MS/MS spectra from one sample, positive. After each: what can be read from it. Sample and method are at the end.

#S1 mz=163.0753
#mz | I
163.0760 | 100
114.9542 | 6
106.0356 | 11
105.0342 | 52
Composition C10H11O2+; not identified further. Possibly formed in the source. Retention 6.1 min.
Fragment ions: 163.0760 precursor; 105.0342 C7H5O+ (loss of C3H6O)

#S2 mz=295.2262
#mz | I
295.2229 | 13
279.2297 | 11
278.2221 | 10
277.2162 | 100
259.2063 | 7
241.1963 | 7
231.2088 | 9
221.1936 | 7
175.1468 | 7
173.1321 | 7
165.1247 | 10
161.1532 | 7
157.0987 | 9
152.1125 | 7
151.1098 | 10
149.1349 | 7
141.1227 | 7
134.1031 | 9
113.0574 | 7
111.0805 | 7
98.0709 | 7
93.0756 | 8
Composition C18H31O3+; not identified further. Retention 6.1 min.
Fragment ions: 277.2162 C18H29O2+ (loss of H2O); 259.2063 C18H27O+ (loss of 2 H2O); 241.1963 C18H25+ (loss of 3 H2O); 231.2088 C17H27+ (loss of CH2O2 + H2O); 175.1468 C13H19+ (loss of C5H12O3); 161.1532 C9H21O2+ (loss of C9H10O); 111.0805 C7H11O+ (loss of C11H20O2)

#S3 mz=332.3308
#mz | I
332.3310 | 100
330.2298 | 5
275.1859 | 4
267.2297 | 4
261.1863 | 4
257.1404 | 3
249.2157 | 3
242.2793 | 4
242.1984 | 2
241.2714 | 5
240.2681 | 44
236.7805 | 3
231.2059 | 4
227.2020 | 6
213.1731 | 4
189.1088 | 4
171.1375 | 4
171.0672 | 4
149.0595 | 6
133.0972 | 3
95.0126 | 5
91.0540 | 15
[M]+ of C23H42N: Benzyl-dimethyl-tetradecylammonium, CCCCCCCCCCCCCC[N+](C)(C)Cc1ccccc1, or an isomer much like it. Retention 6.3 min.
Candidates, with the chance of each: 44% Benzyl-dimethyl-tetradecylammonium, CCCCCCCCCCCCCC[N+](C)(C)Cc1ccccc1 as [M]+; 6% N-benzylhexadecan-1-amine, CCCCCCCCCCCCCCCCNCc1ccccc1 as [M+H]+; 4% Piptamine(antibiotic), CCCCCCCCCCCCCCCN(C)Cc1ccccc1 as [M+H]+; 46% none of these
Fragment ions: 332.3310 precursor; 240.2681 C16H34N+ (loss of C7H8); 91.0540 C7H7+

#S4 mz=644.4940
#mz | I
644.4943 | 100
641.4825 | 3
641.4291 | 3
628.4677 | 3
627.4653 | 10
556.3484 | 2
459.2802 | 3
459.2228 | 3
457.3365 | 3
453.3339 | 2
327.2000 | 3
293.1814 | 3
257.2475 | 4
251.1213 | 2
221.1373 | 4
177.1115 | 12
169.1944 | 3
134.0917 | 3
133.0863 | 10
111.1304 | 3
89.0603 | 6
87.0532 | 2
Composition C32H70NO11+; not identified further. Retention 6.6 min.
Fragment ions: 644.4943 precursor; 627.4653 C32H67O11+ (loss of NH3); 459.2802 C20H43O11+ (loss of C12H27N); 327.2000 C14H31O8+; 257.2475 C16H33O2+; 221.1373 C10H21O5+; 177.1115 C8H17O4+; 169.1944 C12H25+; 133.0863 C6H13O3+; 89.0603 C4H9O2+

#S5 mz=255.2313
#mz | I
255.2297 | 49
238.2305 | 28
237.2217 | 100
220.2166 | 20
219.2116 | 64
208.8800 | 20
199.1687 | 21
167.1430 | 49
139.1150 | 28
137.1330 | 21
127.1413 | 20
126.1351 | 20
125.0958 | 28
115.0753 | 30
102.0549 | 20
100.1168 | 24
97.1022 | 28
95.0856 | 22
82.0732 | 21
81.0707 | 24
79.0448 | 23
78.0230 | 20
Composition C16H31O2+; not identified further. Retention 7.2 min.
Fragment ions: 255.2297 precursor; 237.2217 C16H29O+ (loss of H2O); 219.2116 C16H27+ (loss of 2 H2O); 199.1687 C12H23O2+ (loss of C4H8); 167.1430 C11H19O+ (loss of C5H12O); 137.1330 C10H17+ (loss of C6H14O2); 125.0958 C8H13O+ (loss of C8H18O); 115.0753 C6H11O2+ (loss of C10H20); 97.1022 C7H13+ (loss of C9H18O2); 95.0856 C7H11+ (loss of C9H20O2); 81.0707 C6H9+ (loss of C10H22O2)

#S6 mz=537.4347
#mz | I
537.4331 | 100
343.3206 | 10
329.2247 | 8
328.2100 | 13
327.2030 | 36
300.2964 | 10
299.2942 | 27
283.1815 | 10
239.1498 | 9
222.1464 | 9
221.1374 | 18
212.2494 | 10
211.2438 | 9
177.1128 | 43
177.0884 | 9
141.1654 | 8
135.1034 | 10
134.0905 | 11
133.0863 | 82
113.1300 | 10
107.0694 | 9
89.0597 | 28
Likely formula C29H60O8 ([M+H]+, ion C29H61O8+). Retention 7.6 min.
Candidates for C29H60O8 [M+H]+, with the chance of each: 29% CCCCCCCCCCCCCCCOCCOCCOCCOCCOCCOCCOCCO; 71% none of these
Fragment ions: 537.4331 precursor; 343.3206 C21H43O3+ (loss of C8H18O5); 327.2030 C14H31O8+; 299.2942 C19H39O2+; 239.1498 C10H23O6+; 211.2438 C15H31+; 141.1654 C10H21+; 135.1034 C6H15O3+; 107.0694 C4H11O3+

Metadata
Source: Homo sapiens
MS platform: maXis
Preparation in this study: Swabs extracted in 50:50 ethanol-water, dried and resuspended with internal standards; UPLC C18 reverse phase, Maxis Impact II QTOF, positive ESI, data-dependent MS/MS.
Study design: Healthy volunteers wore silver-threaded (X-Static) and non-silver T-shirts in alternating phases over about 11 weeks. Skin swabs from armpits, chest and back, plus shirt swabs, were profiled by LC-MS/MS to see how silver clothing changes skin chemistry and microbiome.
This injection: time: Week 9; method: reverse phase C18, positive ESI, Maxis Impact II; material: skin swab, lower back; clinical group: healthy
Project: Lululemon clothes study
MassIVE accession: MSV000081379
